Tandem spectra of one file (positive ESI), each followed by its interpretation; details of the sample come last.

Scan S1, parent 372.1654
VS, over 50%: 337.1286 [C17H21O7+ loss of H2O + NH3] / 117.0546 [C5H9O3+] / 319.1177 [C17H19O6+ loss of 2 H2O + NH3] / 291.1229 [C16H19O5+ loss of CH7NO3]
S, 20 to 50%: 355.1396 [C17H23O8+ loss of NH3] / 273.1122 [C16H17O4+ loss of CH9NO4] / 309.1335 [C16H21O6+ loss of CH5NO2] / 89.0598 [C4H9O2+] / 337.0916 / 245.1175 [C15H17O3+] / 231.1018 [C14H15O3+] / 319.1543 / 133.0860 [C6H13O3+] / 301.1071 [C17H17O5+ loss of H9NO3]
Interpretation: Ion formula C17H26NO8+; adduct and structure open. tR 4.0 min.

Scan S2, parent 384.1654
VS, over 50%: 349.1288 [C18H21O7+ loss of H2O + NH3] / 367.1412 / 331.1178 [C18H19O6+ loss of 2 H2O + NH3] / 303.1233 [C17H19O5+ loss of CH7NO3]
S, 20 to 50%: 384.1678 [C18H26NO8+ (precursor)] / 321.1341 [C17H21O6+ loss of CH5NO2] / 331.1545 / 285.1123 [C17H17O4+ loss of CH9NO4] / 257.1178 [C16H17O3+] / 349.1657 / 275.1280 [C16H19O4+] / 243.1017 [C15H15O3+] / 366.1566 / 366.1196
Interpretation: C18H26NO8+; most likely C18H22O8 as [M+NH4]+. No structure assigned. tR 4.0 min.

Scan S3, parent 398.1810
VS, over 50%: 363.1452 [C19H23O7+ loss of H2O + NH3] / 217.1066 [C10H17O5+] / 381.1565 / 345.1337 [C19H21O6+ loss of 2 H2O + NH3] / 363.1076 / 317.1390 [C18H21O5+ loss of CH7NO3] / 299.1282 [C18H19O4+ loss of CH9NO4]
S, 20 to 50%: 173.0810 [C8H13O4+] / 381.1180 / 335.1130 [C17H19O7+ loss of C2H9NO] / 398.1803 [C19H28NO8+ (precursor)] / 317.1025 [C17H17O6+ loss of C2H11NO2] / 335.1507 / 327.1230 [C19H19O5+ loss of H9NO3]
Interpretation: C19H28NO8+; most likely C19H24O8 as [M+NH4]+. No structure assigned. tR 4.0 min.

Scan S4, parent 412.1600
VS, over 50%: 377.1240 [C19H21O8+ loss of H2O + NH3] / 395.1361 / 331.1183 [C18H19O6+ loss of CH7NO3]
S, 20 to 50%: 359.1125 [C19H19O7+ loss of 2 H2O + NH3] / 377.1618 / 359.1503 / 349.1297 [C18H21O7+ loss of CH5NO2] / 313.1077 [C18H17O5+ loss of CH9NO4] / 331.1549 / 285.1128 [C17H17O4+] / 394.1502 [C19H24NO8+ loss of H2O] / 313.1441 / 395.1742 / 271.0973 [C16H15O4+]
Interpretation: Ion formula C19H26NO9+; adduct and structure open. tR 4.0 min.

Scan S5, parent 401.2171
VS, over 50%: 201.1122 [C10H17O4+] / 129.0547 [C6H9O3+] / 111.0441 [C6H7O2+]
S, 20 to 50%: 147.0652 [C6H11O4+] / 101.0598 [C5H9O2+] / 183.1017 [C10H15O3+]
M, 5 to 20%: 83.0493 [C5H7O+] / 401.2129 [C20H33O8+ (precursor)] / 366.1245 / 255.1594 [C14H23O4+] / 384.1310 / 348.1140
W, up to 5%: 320.1188 / 338.1284
Interpretation: Ion formula C20H33O8+; adduct and structure open. Likely class: Carboxylic acids and derivatives. tR 4.0 min.

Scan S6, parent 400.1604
VS, over 50%: 365.1235 [C18H21O8+ loss of H2O + NH3] / 347.1125 [C18H19O7+ loss of 2 H2O + NH3] / 319.1178 [C17H19O6+ loss of CH7NO3] / 383.1342 [C18H23O9+ loss of NH3]
S, 20 to 50%: 347.1497 / 337.1287 [C17H21O7+ loss of CH5NO2] / 301.1073 [C17H17O5+ loss of CH9NO4] / 365.1610 / 273.1123 [C16H17O4+] / 301.1436 / 319.1543 / 329.1389 / 259.0967 [C15H15O4+] / 291.1230 [C16H19O5+]
Interpretation: C18H26NO9+; most likely C18H22O9 as [M+NH4]+. No structure assigned. tR 4.0 min.

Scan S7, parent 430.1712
VS, over 50%: 395.1339 [C19H23O9+ loss of H2O + NH3] / 377.1234 [C19H21O8+ loss of 2 H2O + NH3] / 99.0441 [C5H7O2+] / 349.1285 [C18H21O7+ loss of CH7NO3]
S, 20 to 50%: 331.1177 [C18H19O6+ loss of CH9NO4] / 367.1392 [C18H23O8+ loss of CH5NO2] / 413.1450 [C19H25O10+ loss of NH3] / 303.1229 [C17H19O5+] / 359.1122 [C19H19O7+ loss of H9NO3] / 285.1124 [C17H17O4+] / 335.1132 [C17H19O7+ loss of C2H9NO3] / 377.1616 / 289.1074 [C16H17O5+] / 317.1024 [C17H17O6+]
Interpretation: C19H28NO10+; most likely C19H24O10 as [M+NH4]+. No structure assigned. tR 4.0 min.

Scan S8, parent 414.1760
VS, over 50%: 379.1394 [C19H23O8+ loss of H2O + NH3] / 361.1283 [C19H21O7+ loss of 2 H2O + NH3] / 333.1337 [C18H21O6+ loss of CH7NO3] / 397.1508 [C19H25O9+ loss of NH3]
S, 20 to 50%: 315.1228 [C18H19O5+ loss of CH9NO4] / 351.1446 [C18H23O7+ loss of CH5NO2] / 379.1006 / 287.1281 [C17H19O4+] / 101.0598 [C5H9O2+] / 343.1177 [C19H19O6+ loss of H9NO3] / 273.1124 [C16H17O4+] / 361.1661 / 414.1783 [C19H28NO9+ (precursor)] / 333.0966 [C17H17O7+ loss of C2H11NO2]
Interpretation: C19H28NO9+; most likely C19H24O9 as [M+NH4]+. No structure assigned. tR 4.0 min.

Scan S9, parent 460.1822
VS, over 50%: 99.0441 [C5H7O2+]
S, 20 to 50%: 425.1453 [C20H25O10+ loss of H2O + NH3] / 407.1320 / 379.1392 [C19H23O8+ loss of CH7NO3] / 89.0598 [C4H9O2+] / 103.0390 [C4H7O3+] / 361.1284 [C19H21O7+ loss of CH9NO4]
M, 5 to 20%: 133.0860 [C6H13O3+] / 389.1225 [C20H21O8+ loss of H9NO3] / 347.1126 [C18H19O7+] / 117.0546 [C5H9O3+] / 315.1227 [C18H19O5+] / 365.1236 [C18H21O8+ loss of C2H9NO3] / 333.1339 [C18H21O6+]
Interpretation: C20H30NO11+; most likely C20H26O11 as [M+NH4]+. No structure assigned. tR 4.0 min.

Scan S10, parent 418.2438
VS, over 50%: 201.1122 [C10H17O4+] / 129.0547 [C6H9O3+]
S, 20 to 50%: 111.0441 [C6H7O2+] / 147.0652 [C6H11O4+] / 183.1017 [C10H15O3+] / 401.2174 [C20H33O8+ loss of NH3] / 101.0598 [C5H9O2+]
M, 5 to 20%: 329.1606 [C16H25O7+ loss of C4H11NO] / 365.1230 / 255.1595 [C14H23O4+] / 383.1337 / 83.0493 [C5H7O+] / 337.1283
W, up to 5%: 319.1176
Interpretation: Ion formula C20H36NO8+; adduct and structure open. tR 4.1 min.

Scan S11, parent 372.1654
VS, over 50%: 117.0547 [C5H9O3+]
S, 20 to 50%: 89.0598 [C4H9O2+] / 133.0860 [C6H13O3+]
M, 5 to 20%: 337.1284 [C17H21O7+ loss of H2O + NH3] / 161.0811 [C7H13O4+] / 355.1961 / 319.1176 [C17H19O6+ loss of 2 H2O + NH3] / 291.1229 [C16H19O5+ loss of CH7NO3] / 355.1393 [C17H23O8+ loss of NH3] / 177.1122 [C8H17O4+]
W, up to 5%: 273.1123 [C16H17O4+ loss of CH9NO4] / 309.1336 [C16H21O6+ loss of CH5NO2] / 245.1174 / 87.0442
Interpretation: C17H26NO8+; most likely C17H22O8 as [M+NH4]+. No structure assigned. tR 4.1 min.

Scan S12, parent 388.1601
VS, over 50%: 353.1235 [C17H21O8+ loss of H2O + NH3] / 335.1126 [C17H19O7+ loss of 2 H2O + NH3] / 307.1178 [C16H19O6+ loss of CH7NO3]
S, 20 to 50%: 325.1283 [C16H21O7+ loss of CH5NO2] / 335.1498 / 289.1075 [C16H17O5+ loss of CH9NO4] / 371.1321 / 371.0443 / 261.1125 [C15H17O4+] / 353.1607 / 293.1024 [C15H17O6+ loss of C2H9NO3] / 247.0966 [C14H15O4+] / 317.1023 [C17H17O6+ loss of H9NO3] / 289.1434
Interpretation: C17H26NO9+; most likely C17H22O9 as [M+NH4]+. No structure assigned. Likely class: Prenol lipids. tR 4.1 min.

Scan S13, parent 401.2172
VS, over 50%: 201.1122 [C10H17O4+] / 129.0547 [C6H9O3+] / 111.0441 [C6H7O2+]
S, 20 to 50%: 147.0653 [C6H11O4+] / 101.0598 [C5H9O2+] / 183.1018 [C10H15O3+]
M, 5 to 20%: 83.0494 [C5H7O+] / 366.1242 / 401.2117 / 255.1595 [C14H23O4+] / 384.1316
W, up to 5%: 320.1193 / 348.1146 / 366.1621
Interpretation: Ion formula C20H33O8+; adduct and structure open. Likely class: Carboxylic acids and derivatives. tR 4.1 min.

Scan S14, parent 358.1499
VS, over 50%: 323.1130 [C16H19O7+ loss of H2O + NH3] / 341.1238 [C16H21O8+ loss of NH3] / 277.1076 [C15H17O5+ loss of CH7NO3] / 295.1183 [C15H19O6+ loss of CH5NO2]
S, 20 to 50%: 323.1496 / 305.1025 [C16H17O6+ loss of 2 H2O + NH3] / 305.1389 / 259.0971 [C15H15O4+ loss of CH9NO4] / 231.1019 [C14H15O3+] / 249.1126 [C14H17O4+] / 277.1437 / 259.1333 / 217.0863 [C13H13O3+] / 263.0920 [C14H15O5+ loss of C2H9NO3]
Interpretation: Ion formula C16H24NO8+; adduct and structure open. tR 4.1 min.

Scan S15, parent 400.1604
VS, over 50%: 365.1245 [C18H21O8+ loss of H2O + NH3] / 319.1188 [C17H19O6+ loss of CH7NO3] / 347.1134 [C18H19O7+ loss of 2 H2O + NH3] / 383.1352 [C18H23O9+ loss of NH3]
S, 20 to 50%: 337.1297 / 347.1504 / 365.1620 / 273.1133 [C16H17O4+] / 301.1082 [C17H17O5+ loss of CH9NO4] / 301.1446 / 319.1553 / 329.1399 / 99.0441 [C5H7O2+] / 291.1240
Interpretation: C18H26NO9+; most likely C18H22O9 as [M+NH4]+. No structure assigned. tR 4.1 min.

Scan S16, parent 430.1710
VS, over 50%: 395.1340 [C19H23O9+ loss of H2O + NH3] / 377.1232 [C19H21O8+ loss of 2 H2O + NH3] / 99.0442 [C5H7O2+] / 349.1285 [C18H21O7+ loss of CH7NO3]
S, 20 to 50%: 331.1178 [C18H19O6+ loss of CH9NO4] / 367.1406 / 303.1231 [C17H19O5+] / 335.1131 [C17H19O7+ loss of C2H9NO3] / 377.1615 / 413.1434 [C19H25O10+ loss of NH3] / 289.1075 [C16H17O5+] / 359.1498 / 359.1122 [C19H19O7+ loss of H9NO3] / 317.1025 [C17H17O6+]
Interpretation: C19H28NO10+; most likely C19H24O10 as [M+NH4]+. No structure assigned. tR 4.1 min.

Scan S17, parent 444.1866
VS, over 50%: 409.1500 [C20H25O9+ loss of H2O + NH3] / 391.1393 [C20H23O8+ loss of 2 H2O + NH3] / 345.1336 [C19H21O6+ loss of CH9NO4] / 363.1446 [C19H23O7+ loss of CH7NO3]
S, 20 to 50%: 373.1283 [C20H21O7+ loss of H9NO3] / 409.1104 / 363.1069 [C18H19O8+ loss of C2H11NO2] / 327.1227 [C19H19O5+] / 317.1388 [C18H21O5+] / 381.1170 [C18H21O9+ loss of C2H9NO] / 285.1126 [C17H17O4+] / 331.1181 [C18H19O6+] / 391.1003 / 299.1281 [C18H19O4+]
Interpretation: C20H30NO10+; most likely C20H26O10 as [M+NH4]+. No structure assigned. tR 4.1 min.

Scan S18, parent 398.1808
VS, over 50%: 363.1450 [C19H23O7+ loss of H2O + NH3] / 381.1564 / 345.1337 [C19H21O6+ loss of 2 H2O + NH3] / 317.1387 [C18H21O5+ loss of CH7NO3] / 363.1071
S, 20 to 50%: 299.1281 [C18H19O4+ loss of CH9NO4] / 381.1176 / 317.1024 [C17H17O6+ loss of C2H11NO2] / 335.1133 [C17H19O7+ loss of C2H9NO] / 380.1307 / 398.1809 [C19H28NO8+ (precursor)] / 327.1227 [C19H19O5+ loss of H9NO3] / 217.1071 [C10H17O5+] / 335.1504
Interpretation: C19H28NO8+; most likely C19H24O8 as [M+NH4]+. No structure assigned. tR 4.2 min.

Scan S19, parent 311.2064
VS, over 50%: 89.0598 [C4H9O2+] / 99.0805 [C6H11O+] / 133.0860 [C6H13O3+]
S, 20 to 50%: 143.1068 [C8H15O2+] / 81.0701 [C6H9+] / 311.2055 [C14H31O7+ (precursor)] / 87.0442 [C4H7O2+] / 151.0967 [C6H15O4+]
M, 5 to 20%: 187.1332 / 293.1465 / 107.0704 [C4H11O3+] / 294.1299 / 293.1960 [C14H29O6+ loss of H2O] / 83.0857 [C6H11+]
Interpretation: C14H31O7+; most likely C14H30O7 as [M+H]+. No structure assigned. tR 4.2 min.

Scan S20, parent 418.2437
VS, over 50%: 201.1121 [C10H17O4+] / 129.0546 [C6H9O3+]
S, 20 to 50%: 111.0441 [C6H7O2+] / 147.0652 [C6H11O4+] / 401.2175 [C20H33O8+ loss of NH3] / 183.1017 [C10H15O3+] / 101.0598 [C5H9O2+]
M, 5 to 20%: 329.1606 [C16H25O7+ loss of C4H11NO] / 365.1231 / 383.1336 / 337.1284 / 83.0493 [C5H7O+] / 255.1592 [C14H23O4+]
W, up to 5%: 319.1177
Interpretation: Ion formula C20H36NO8+; adduct and structure open. tR 4.2 min.

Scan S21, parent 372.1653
VS, over 50%: 117.0546 [C5H9O3+]
S, 20 to 50%: 89.0597 [C4H9O2+] / 133.0859 [C6H13O3+]
M, 5 to 20%: 161.0809 [C7H13O4+] / 355.1962
W, up to 5%: 177.1122 [C8H17O4+] / 337.1284 / 87.0441 / 103.0389
Interpretation: Ion formula probably C17H26NO8+. tR 4.2 min.

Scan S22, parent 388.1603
VS, over 50%: 353.1235 [C17H21O8+ loss of H2O + NH3] / 307.1179 [C16H19O6+ loss of CH7NO3] / 335.1127 [C17H19O7+ loss of 2 H2O + NH3] / 325.1281 [C16H21O7+ loss of CH5NO2]
S, 20 to 50%: 289.1075 [C16H17O5+ loss of CH9NO4] / 335.1494 / 371.1319 / 353.1603 / 261.1125 [C15H17O4+] / 293.1025 [C15H17O6+ loss of C2H9NO3] / 317.1391 / 247.0965 [C14H15O4+] / 289.1436 / 275.0917 [C15H15O5+]
Interpretation: C17H26NO9+; most likely C17H22O9 as [M+NH4]+. No structure assigned. Likely class: Prenol lipids. tR 4.2 min.

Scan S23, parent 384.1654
VS, over 50%: 349.1291 [C18H21O7+ loss of H2O + NH3] / 367.1403 [C18H23O8+ loss of NH3] / 303.1233 [C17H19O5+ loss of CH7NO3] / 331.1179 [C18H19O6+ loss of 2 H2O + NH3]
S, 20 to 50%: 321.1339 [C17H21O6+ loss of CH5NO2] / 285.1125 [C17H17O4+ loss of CH9NO4] / 384.1665 [C18H26NO8+ (precursor)] / 331.1550 / 349.1656 / 257.1173 [C16H17O3+] / 366.1562 [C18H24NO7+ loss of H2O] / 215.1070 [C14H15O2+]
M, 5 to 20%: 243.1022 [C15H15O3+] / 275.1283 [C16H19O4+]
Interpretation: Ion formula C18H26NO8+; adduct and structure open. tR 4.2 min.

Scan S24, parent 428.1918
VS, over 50%: 393.1558 [C20H25O8+ loss of H2O + NH3] / 393.1174 / 375.1447 [C20H23O7+ loss of 2 H2O + NH3] / 347.1123 [C18H19O7+ loss of C2H11NO2] / 375.1062 / 347.1495 [C19H23O6+ loss of CH7NO3] / 329.1388 [C19H21O5+ loss of CH9NO4] / 411.1285 / 365.1232 [C18H21O8+ loss of C2H9NO]
S, 20 to 50%: 357.1336 [C20H21O6+ loss of H9NO3] / 101.0598 [C5H9O2+] / 411.1685 / 301.1075 [C17H17O5+] / 315.1229 [C18H19O5+]
Interpretation: C20H30NO9+; most likely C20H26O9 as [M+NH4]+. No structure assigned. tR 4.2 min.

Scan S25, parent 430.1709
VS, over 50%: 395.1350 [C19H23O9+ loss of H2O + NH3] / 377.1242 [C19H21O8+ loss of 2 H2O + NH3] / 349.1297 / 331.1189 [C18H19O6+ loss of CH9NO4]
S, 20 to 50%: 367.1407 / 303.1240 [C17H19O5+] / 377.1620 / 413.1425 / 335.1137 [C17H19O7+ loss of C2H9NO3] / 331.1555 / 395.1736 / 359.1133 [C19H19O7+ loss of H9NO3] / 289.1083 / 285.1134
Interpretation: C19H28NO10+; most likely C19H24O10 as [M+NH4]+. No structure assigned. tR 4.2 min.

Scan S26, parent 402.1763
VS, over 50%: 367.1390 [C18H23O8+ loss of H2O + NH3] / 349.1282 [C18H21O7+ loss of 2 H2O + NH3] / 321.1334 [C17H21O6+ loss of CH7NO3] / 89.0598 [C4H9O2+] / 303.1229 [C17H19O5+ loss of CH9NO4]
S, 20 to 50%: 133.0860 [C6H13O3+] / 111.0441 [C6H7O2+] / 331.1176 [C18H19O6+ loss of H9NO3] / 367.1013 / 202.1154 / 129.0547 [C6H9O3+] / 339.1440 [C17H23O7+ loss of CH5NO2] / 103.0754 [C5H11O2+] / 385.1499 [C18H25O9+ loss of NH3]
Interpretation: C18H28NO9+; most likely C18H24O9 as [M+NH4]+. No structure assigned. tR 4.2 min.

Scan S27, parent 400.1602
VS, over 50%: 365.1231 [C18H21O8+ loss of H2O + NH3] / 319.1179 [C17H19O6+ loss of CH7NO3] / 383.1342 [C18H23O9+ loss of NH3] / 347.1123 [C18H19O7+ loss of 2 H2O + NH3] / 347.1496
S, 20 to 50%: 337.1286 [C17H21O7+ loss of CH5NO2] / 365.1613 / 301.1072 [C17H17O5+ loss of CH9NO4] / 273.1124 [C16H17O4+] / 319.1544 / 301.1438 / 329.1388 / 305.1022 [C16H17O6+ loss of C2H9NO3] / 231.1018 [C14H15O3+]
Interpretation: Ion formula C18H26NO9+; adduct and structure open. tR 4.2 min.

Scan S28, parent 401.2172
VS, over 50%: 201.1122 [C10H17O4+] / 111.0441 [C6H7O2+] / 129.0547 [C6H9O3+]
S, 20 to 50%: 147.0653 [C6H11O4+] / 101.0598 [C5H9O2+] / 183.1017 [C10H15O3+]
M, 5 to 20%: 83.0493 [C5H7O+] / 366.1240 / 401.2117 / 255.1596 [C14H23O4+] / 366.1620 / 384.1299
W, up to 5%: 320.1194 / 348.1146
Interpretation: Ion formula C20H33O8+; adduct and structure open. Likely class: Carboxylic acids and derivatives. tR 4.2 min.

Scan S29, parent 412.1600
VS, over 50%: 377.1235 [C19H21O8+ loss of H2O + NH3] / 395.1349 [C19H23O9+ loss of NH3] / 377.1611 / 331.1178 [C18H19O6+ loss of CH7NO3] / 359.1498 / 349.1288 [C18H21O7+ loss of CH5NO2] / 359.1122 [C19H19O7+ loss of 2 H2O + NH3]
S, 20 to 50%: 331.1545 / 313.1441 / 395.1742 / 285.1125 [C17H17O4+] / 394.1486 [C19H24NO8+ loss of H2O] / 313.1074 [C18H17O5+ loss of CH9NO4] / 412.1605 [C19H26NO9+ (precursor)]
Interpretation: Ion formula C19H26NO9+; adduct and structure open. tR 4.2 min.

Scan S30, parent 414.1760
VS, over 50%: 379.1394 [C19H23O8+ loss of H2O + NH3] / 361.1284 [C19H21O7+ loss of 2 H2O + NH3] / 333.1337 [C18H21O6+ loss of CH7NO3]
S, 20 to 50%: 397.1503 [C19H25O9+ loss of NH3] / 315.1229 [C18H19O5+ loss of CH9NO4] / 351.1445 [C18H23O7+ loss of CH5NO2] / 287.1281 [C17H19O4+] / 379.1004 / 343.1175 [C19H19O6+ loss of H9NO3] / 301.1074 [C17H17O5+] / 273.1125 [C16H17O4+] / 269.1176 [C17H17O3+] / 319.1184 [C17H19O6+ loss of C2H9NO3] / 361.1660
Interpretation: C19H28NO9+; most likely C19H24O9 as [M+NH4]+. No structure assigned. tR 4.2 min.

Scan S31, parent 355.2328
VS, over 50%: 89.0598 [C4H9O2+] / 133.0860 [C6H13O3+]
S, 20 to 50%: 99.0805 [C6H11O+] / 337.1319 / 355.2365 [C16H35O8+ (precursor)] / 291.1237 / 338.1267 / 319.1190 / 320.1161
M, 5 to 20%: 231.1015 / 273.1125 / 245.1171 / 81.0700 [C6H9+] / 203.1068
Interpretation: C16H35O8+; most likely C16H34O8 as [M+H]+. No structure assigned. tR 4.2 min.

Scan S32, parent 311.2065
VS, over 50%: 89.0598 [C4H9O2+] / 99.0805 [C6H11O+] / 143.1068 [C8H15O2+] / 133.0860 [C6H13O3+] / 81.0701 [C6H9+]
S, 20 to 50%: 311.2053 [C14H31O7+ (precursor)] / 87.0442 [C4H7O2+] / 151.0966 [C6H15O4+]
M, 5 to 20%: 293.1474 / 294.1326 / 187.1329 / 83.0857 [C6H11+] / 293.1960 [C14H29O6+ loss of H2O] / 107.0703 [C4H11O3+]
Interpretation: C14H31O7+; most likely C14H30O7 as [M+H]+. No structure assigned. tR 4.3 min.

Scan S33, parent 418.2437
VS, over 50%: 201.1122 [C10H17O4+] / 129.0547 [C6H9O3+]
S, 20 to 50%: 111.0441 [C6H7O2+] / 147.0653 [C6H11O4+] / 183.1017 [C10H15O3+] / 401.2175 [C20H33O8+ loss of NH3]
M, 5 to 20%: 101.0598 [C5H9O2+] / 329.1607 [C16H25O7+ loss of C4H11NO] / 365.1230 / 383.1338 / 83.0493 [C5H7O+] / 255.1594 [C14H23O4+] / 337.1283
W, up to 5%: 319.1179
Interpretation: Ion formula C20H36NO8+; adduct and structure open. tR 4.3 min.

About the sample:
Source given for the study: environmental samples
Mass spectrometer: Q Exactive
Study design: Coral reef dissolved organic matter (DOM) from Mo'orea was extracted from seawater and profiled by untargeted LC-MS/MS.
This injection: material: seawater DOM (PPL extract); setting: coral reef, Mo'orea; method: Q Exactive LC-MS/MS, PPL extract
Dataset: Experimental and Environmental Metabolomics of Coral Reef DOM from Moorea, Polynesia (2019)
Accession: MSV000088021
